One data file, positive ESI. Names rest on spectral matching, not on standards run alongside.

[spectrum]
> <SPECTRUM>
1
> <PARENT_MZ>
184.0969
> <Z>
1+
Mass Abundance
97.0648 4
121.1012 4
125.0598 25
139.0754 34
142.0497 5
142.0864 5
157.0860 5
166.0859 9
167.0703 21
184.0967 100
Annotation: Ion C9H14NO3+, likely [M+H]+ of C9H13NO3; structure open. Estimated probability 0.90. Eluted at 6.7 min.
Possible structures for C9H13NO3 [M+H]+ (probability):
3-Aipta, CC(=O)C1=C(O)C(C(C)C)NC1=O 15%
not listed 85%

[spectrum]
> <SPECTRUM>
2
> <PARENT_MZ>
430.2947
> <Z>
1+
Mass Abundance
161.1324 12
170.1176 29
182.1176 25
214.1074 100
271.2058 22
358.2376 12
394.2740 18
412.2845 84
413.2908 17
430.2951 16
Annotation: C26H39NO4, [M+H]+, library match (level 2). SMILES c1(C(=O)C2C3C(C)CC(C)CC3C=CC2C2(C)OC2C)c(O)c(C(C)CC)n(C)c1O. Eluted at 6.7 min.

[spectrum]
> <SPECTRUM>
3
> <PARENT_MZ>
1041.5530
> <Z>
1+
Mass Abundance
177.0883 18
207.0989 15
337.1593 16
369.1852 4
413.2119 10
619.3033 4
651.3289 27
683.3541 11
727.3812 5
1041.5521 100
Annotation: No confident match or formula. Eluted at 6.7 min.

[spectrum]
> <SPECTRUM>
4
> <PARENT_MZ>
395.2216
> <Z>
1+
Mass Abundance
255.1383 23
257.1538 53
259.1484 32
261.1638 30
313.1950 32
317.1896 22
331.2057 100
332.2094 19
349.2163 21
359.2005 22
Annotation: The ion is C25H31O4+. Estimated probability 0.99. Eluted at 6.8 min.

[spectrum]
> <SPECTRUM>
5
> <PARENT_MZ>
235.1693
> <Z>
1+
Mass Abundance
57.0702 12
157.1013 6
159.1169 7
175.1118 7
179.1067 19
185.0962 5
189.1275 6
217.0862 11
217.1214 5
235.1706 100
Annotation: Ion C15H23O2+, likely [M+H]+ of C15H22O2; structure open. Estimated probability 0.92. Eluted at 6.8 min.
Possible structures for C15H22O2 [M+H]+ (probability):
3,5-Ditert-butyl-4-hydroxybenzaldehyde, CC(C)(C)c1cc(C=O)cc(C(C)(C)C)c1O 37%
3,5-Di-tert-butylsalicylaldehyde, CC(C)(C)c1cc(C=O)c(O)c(C(C)(C)C)c1 19%
3,5-Di-tert-butylbenzoic acid, CC(C)(C)c1cc(C(=O)O)cc(C(C)(C)C)c1 4%
not listed 40%

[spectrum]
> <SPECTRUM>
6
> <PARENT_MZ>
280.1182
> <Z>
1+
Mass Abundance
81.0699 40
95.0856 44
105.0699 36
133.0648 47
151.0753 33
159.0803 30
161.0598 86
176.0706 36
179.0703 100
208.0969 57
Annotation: The ion is C14H18NO5+. Estimated probability 0.99. Eluted at 6.8 min.
Possible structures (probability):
C=C1C(O)C2(C(=O)N1OC)C(=CCC)C=CC(=O)C2O as [M+H]+ 32%
CCC=C1C=CC(=O)C(O)C12C(=O)N(OC)C1(C)OC21 as [M+H]+ 8%
CC=CC1C=CC(=O)C(O)C12C(=O)N(OC)C(C)(O)C2O as [M+H-H2O]+ 4%
not listed 56%

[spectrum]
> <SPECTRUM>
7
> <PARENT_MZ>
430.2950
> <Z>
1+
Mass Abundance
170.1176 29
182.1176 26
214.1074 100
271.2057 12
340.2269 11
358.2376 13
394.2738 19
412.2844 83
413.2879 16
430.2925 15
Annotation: Level 2: C26H39NO4 | [M+H]+ | C1(C)OC1(C)C1C=CC2CC(C)CC(C)C2C1C(=O)c1c(O)c(C(C)CC)n(C)c1O. Eluted at 6.9 min.

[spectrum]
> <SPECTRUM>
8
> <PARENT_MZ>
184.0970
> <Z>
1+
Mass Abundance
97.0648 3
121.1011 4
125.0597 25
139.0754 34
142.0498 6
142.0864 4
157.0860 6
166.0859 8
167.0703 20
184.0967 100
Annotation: Ion C9H14NO3+, likely [M+H]+ of C9H13NO3; structure open. Estimated probability 0.90. Eluted at 6.9 min.
Possible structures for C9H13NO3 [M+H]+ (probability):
3-Aipta, CC(=O)C1=C(O)C(C(C)C)NC1=O 15%
not listed 85%

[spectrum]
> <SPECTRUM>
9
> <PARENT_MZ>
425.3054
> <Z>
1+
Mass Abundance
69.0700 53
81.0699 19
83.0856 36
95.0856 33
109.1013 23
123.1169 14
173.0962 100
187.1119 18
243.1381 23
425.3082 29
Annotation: The ion is C28H41O3+. Estimated probability 0.99. Eluted at 6.9 min.

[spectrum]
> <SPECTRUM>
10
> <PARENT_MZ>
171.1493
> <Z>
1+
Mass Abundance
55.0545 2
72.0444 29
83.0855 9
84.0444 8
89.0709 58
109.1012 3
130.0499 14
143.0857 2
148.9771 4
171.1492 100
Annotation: Ion C9H19N2O+, likely [M+H]+ of C9H18N2O; structure open. Estimated probability 0.94. Eluted at 7.0 min.
Possible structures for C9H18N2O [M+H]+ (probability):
3-Cyclohexyl-1,1-dimethylurea, CN(C)C(=O)NC1CCCCC1 14%
not listed 86%

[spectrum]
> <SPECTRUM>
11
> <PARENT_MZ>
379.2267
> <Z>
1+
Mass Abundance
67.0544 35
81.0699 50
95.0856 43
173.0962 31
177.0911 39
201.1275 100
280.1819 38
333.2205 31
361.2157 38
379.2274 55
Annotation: The ion is C25H31O3+. Estimated probability 0.98. Eluted at 7.0 min.

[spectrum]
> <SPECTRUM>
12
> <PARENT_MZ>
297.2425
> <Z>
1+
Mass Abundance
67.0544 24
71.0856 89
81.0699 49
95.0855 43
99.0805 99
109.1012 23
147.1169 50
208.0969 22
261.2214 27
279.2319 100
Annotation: The ion is C18H33O3+. Estimated probability 1.00. Eluted at 7.0 min.

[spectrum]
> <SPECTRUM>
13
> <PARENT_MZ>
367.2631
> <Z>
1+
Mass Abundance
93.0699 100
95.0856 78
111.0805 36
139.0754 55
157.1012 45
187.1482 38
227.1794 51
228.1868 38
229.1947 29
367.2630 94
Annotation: The ion is C25H35O2+. Estimated probability 0.98. Eluted at 7.0 min.

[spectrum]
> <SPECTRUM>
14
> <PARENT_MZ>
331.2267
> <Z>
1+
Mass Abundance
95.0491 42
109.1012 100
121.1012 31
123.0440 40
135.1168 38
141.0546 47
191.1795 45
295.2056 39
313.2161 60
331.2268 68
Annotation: Ion C21H31O3+, likely [M+H]+ of C21H30O3; structure open. Class: Prenol lipids. Estimated probability 0.89. Eluted at 7.0 min.

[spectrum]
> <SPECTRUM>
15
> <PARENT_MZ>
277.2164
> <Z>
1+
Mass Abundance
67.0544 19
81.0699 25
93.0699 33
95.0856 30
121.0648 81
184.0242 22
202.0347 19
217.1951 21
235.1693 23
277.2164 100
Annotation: The ion is C18H29O2+. Estimated probability 1.00. Eluted at 7.1 min.

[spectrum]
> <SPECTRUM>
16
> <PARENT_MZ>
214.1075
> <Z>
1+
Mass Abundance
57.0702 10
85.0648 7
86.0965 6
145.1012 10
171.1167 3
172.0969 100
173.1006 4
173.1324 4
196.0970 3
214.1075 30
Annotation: The ion is C10H16NO4+. Possibly formed in the source. Estimated probability 1.00. Eluted at 7.1 min.

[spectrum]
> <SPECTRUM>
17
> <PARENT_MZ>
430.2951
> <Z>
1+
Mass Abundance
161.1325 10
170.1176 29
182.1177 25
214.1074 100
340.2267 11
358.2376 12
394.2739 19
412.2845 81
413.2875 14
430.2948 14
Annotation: C26H39NO4, [M+H]+, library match (level 2). SMILES CCC(C)c1c(O)c(C(=O)C2C3C(C)CC(C)CC3C=CC2C2(C)OC2C)c(O)n1C. Eluted at 7.1 min.

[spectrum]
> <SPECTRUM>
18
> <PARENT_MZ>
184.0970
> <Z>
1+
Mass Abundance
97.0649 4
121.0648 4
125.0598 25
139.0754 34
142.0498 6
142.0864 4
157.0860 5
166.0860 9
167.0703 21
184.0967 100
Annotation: Ion C9H14NO3+, likely [M+H]+ of C9H13NO3; structure open. Estimated probability 0.91. Eluted at 7.1 min.
Possible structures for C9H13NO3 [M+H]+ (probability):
3-Aipta, CC(=O)C1=C(O)C(C(C)C)NC1=O 15%
not listed 85%

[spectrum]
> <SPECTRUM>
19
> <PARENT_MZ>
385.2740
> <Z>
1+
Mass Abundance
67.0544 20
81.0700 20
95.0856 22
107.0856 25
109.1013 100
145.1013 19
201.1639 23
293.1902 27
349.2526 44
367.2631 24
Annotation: The ion is C25H37O3+. Estimated probability 1.00. Eluted at 7.1 min.

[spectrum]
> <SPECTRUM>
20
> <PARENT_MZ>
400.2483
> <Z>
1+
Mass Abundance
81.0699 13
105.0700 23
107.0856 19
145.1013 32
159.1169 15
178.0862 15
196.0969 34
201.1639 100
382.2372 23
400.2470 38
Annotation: C24H33NO4, [M+H]+: Altersetin or an isomer (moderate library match). C(C)=CC=CC1C=CC2CC(C)CCC2C1(C)C(O)=C1C(=O)C(C(C)O)N=C1O Alternative with the same formula: CC=CC=CC1C=CC2CC(C)CCC2C1(C)C(=O)c1c(O)[nH]c(C(C)O)c1O. Eluted at 7.1 min.

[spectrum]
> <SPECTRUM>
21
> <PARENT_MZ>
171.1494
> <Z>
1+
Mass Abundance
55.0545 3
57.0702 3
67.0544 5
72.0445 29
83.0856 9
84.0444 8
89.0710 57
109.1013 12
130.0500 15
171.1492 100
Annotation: Ion C9H19N2O+, likely [M+H]+ of C9H18N2O; structure open. Estimated probability 0.93. Eluted at 7.2 min.
Possible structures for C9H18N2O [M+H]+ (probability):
3-Cyclohexyl-1,1-dimethylurea, CN(C)C(=O)NC1CCCCC1 14%
not listed 86%

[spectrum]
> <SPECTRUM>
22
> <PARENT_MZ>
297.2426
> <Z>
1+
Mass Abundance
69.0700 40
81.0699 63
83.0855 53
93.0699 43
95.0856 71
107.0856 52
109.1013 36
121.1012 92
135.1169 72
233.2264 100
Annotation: The ion is C18H33O3+. Estimated probability 1.00. Eluted at 7.2 min.

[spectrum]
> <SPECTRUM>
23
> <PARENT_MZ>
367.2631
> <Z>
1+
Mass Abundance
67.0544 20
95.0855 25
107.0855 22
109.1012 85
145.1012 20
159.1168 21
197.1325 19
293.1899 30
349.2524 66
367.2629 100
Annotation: The ion is C25H35O2+. Class: Prenol lipids. Estimated probability 1.00. Eluted at 7.2 min.

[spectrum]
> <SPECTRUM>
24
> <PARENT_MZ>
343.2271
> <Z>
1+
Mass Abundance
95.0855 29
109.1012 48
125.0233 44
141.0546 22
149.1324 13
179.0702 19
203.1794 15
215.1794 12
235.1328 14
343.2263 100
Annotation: The ion is C22H31O3+. Estimated probability 1.00. Eluted at 7.2 min.

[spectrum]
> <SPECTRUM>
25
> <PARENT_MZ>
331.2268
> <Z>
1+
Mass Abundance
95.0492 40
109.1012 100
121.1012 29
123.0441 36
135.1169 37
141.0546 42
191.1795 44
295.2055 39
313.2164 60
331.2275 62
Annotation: Ion C21H31O3+, likely [M+H]+ of C21H30O3; structure open. Class: Prenol lipids. Estimated probability 0.89. Eluted at 7.2 min.

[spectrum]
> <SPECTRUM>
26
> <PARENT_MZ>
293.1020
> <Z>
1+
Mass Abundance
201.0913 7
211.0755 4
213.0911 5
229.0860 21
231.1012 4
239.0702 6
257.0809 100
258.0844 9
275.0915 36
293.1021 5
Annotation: Formula C15H16O6, ion [M+H]+. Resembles Altenuene (COc1cc(O)c2c(c1)C1=CC(O)C(O)CC1(C)OC2=O) but not peak for peak; possibly an isomer. Eluted at 7.2 min.

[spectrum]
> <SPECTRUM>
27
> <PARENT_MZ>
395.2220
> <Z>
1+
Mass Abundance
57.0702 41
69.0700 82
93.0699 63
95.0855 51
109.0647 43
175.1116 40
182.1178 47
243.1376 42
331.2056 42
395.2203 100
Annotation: Best ion formula, uncertain: C25H31O4+. Estimated probability 0.85. Eluted at 7.3 min.

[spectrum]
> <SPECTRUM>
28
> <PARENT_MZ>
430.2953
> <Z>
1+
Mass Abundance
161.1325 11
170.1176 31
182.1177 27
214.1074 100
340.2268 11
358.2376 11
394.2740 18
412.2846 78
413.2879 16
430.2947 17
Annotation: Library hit: CCC(C)c1c(O)c(C(=O)C2C3C(C)CC(C)CC3C=CC2C2(C)OC2C)c(O)n1C; C26H39NO4; [M+H]+. Eluted at 7.3 min.

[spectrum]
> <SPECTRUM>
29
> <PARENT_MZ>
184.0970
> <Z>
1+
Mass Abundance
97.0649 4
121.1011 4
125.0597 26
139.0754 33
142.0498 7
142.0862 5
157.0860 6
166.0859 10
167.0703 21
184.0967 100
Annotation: Ion C9H14NO3+, likely [M+H]+ of C9H13NO3; structure open. Estimated probability 0.90. Eluted at 7.3 min.
Possible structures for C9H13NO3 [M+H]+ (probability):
3-Aipta, CC(=O)C1=C(O)C(C(C)C)NC1=O 15%
not listed 85%

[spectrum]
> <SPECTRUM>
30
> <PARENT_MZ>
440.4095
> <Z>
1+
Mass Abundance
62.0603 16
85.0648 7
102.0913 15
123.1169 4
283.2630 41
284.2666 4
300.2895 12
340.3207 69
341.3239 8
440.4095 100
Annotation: Ion C27H54NO3+, likely [M+H]+ of C27H53NO3; structure open. Class: Fatty Acyls. Estimated probability 0.98. Eluted at 7.3 min.
Possible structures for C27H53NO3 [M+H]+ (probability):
CCCCCCCCCCCCCCCC(=O)OCCN1C(C)(C)CC(O)CC1(C)C (in silico) 20%
not listed 80%

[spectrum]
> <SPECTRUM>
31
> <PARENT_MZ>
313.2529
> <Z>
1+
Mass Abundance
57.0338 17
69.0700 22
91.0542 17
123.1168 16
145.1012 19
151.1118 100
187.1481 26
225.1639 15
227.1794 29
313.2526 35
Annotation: The ion is C22H33O+. Estimated probability 0.96. Eluted at 7.3 min.

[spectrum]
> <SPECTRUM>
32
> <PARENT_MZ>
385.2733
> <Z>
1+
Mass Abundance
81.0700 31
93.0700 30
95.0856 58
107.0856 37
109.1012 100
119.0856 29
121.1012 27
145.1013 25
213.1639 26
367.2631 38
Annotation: The ion is C25H37O3+. Class: Prenol lipids. Estimated probability 1.00. Eluted at 7.3 min.

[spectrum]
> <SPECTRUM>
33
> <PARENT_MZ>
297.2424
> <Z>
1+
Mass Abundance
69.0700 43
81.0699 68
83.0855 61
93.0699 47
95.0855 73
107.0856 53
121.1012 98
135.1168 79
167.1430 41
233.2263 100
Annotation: The ion is C18H33O3+. Estimated probability 1.00. Eluted at 7.3 min.

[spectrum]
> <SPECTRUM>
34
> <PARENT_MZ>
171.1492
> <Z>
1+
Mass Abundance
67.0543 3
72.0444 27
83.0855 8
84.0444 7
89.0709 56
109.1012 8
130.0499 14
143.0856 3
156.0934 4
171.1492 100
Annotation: Ion C9H19N2O+, likely [M+H]+ of C9H18N2O; structure open. Estimated probability 0.93. Eluted at 7.3 min.
Possible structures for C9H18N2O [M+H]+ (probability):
3-Cyclohexyl-1,1-dimethylurea, CN(C)C(=O)NC1CCCCC1 14%
not listed 86%

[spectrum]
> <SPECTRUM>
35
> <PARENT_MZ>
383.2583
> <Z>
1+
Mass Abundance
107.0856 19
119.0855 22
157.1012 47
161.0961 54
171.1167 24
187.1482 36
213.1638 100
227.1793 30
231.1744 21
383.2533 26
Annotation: The ion is C25H35O3+. Estimated probability 1.00. Eluted at 7.4 min.

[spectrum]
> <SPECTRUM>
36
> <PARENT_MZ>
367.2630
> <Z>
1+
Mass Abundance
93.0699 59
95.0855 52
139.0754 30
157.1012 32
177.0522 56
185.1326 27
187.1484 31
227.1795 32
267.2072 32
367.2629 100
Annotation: The ion is C25H35O2+. Estimated probability 0.98. Eluted at 7.4 min.

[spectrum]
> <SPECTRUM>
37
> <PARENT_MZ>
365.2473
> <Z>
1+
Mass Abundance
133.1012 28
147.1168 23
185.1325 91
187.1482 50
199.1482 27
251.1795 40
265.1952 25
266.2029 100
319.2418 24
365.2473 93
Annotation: The ion is C25H33O2+. Estimated probability 0.98. Eluted at 7.4 min.

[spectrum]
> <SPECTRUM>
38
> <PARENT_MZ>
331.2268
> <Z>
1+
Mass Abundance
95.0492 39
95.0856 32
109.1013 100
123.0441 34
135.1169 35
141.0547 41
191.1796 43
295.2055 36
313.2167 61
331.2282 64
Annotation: Ion C21H31O3+, likely [M+H]+ of C21H30O3; structure open. Class: Prenol lipids. Estimated probability 0.88. Eluted at 7.4 min.

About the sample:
Sample origin: Alternaria
Acquired on: Q Exactive
Run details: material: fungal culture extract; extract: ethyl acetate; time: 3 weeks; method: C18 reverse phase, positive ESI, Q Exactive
Dataset: Chemical and Genetic Fungal Diversity
MassIVE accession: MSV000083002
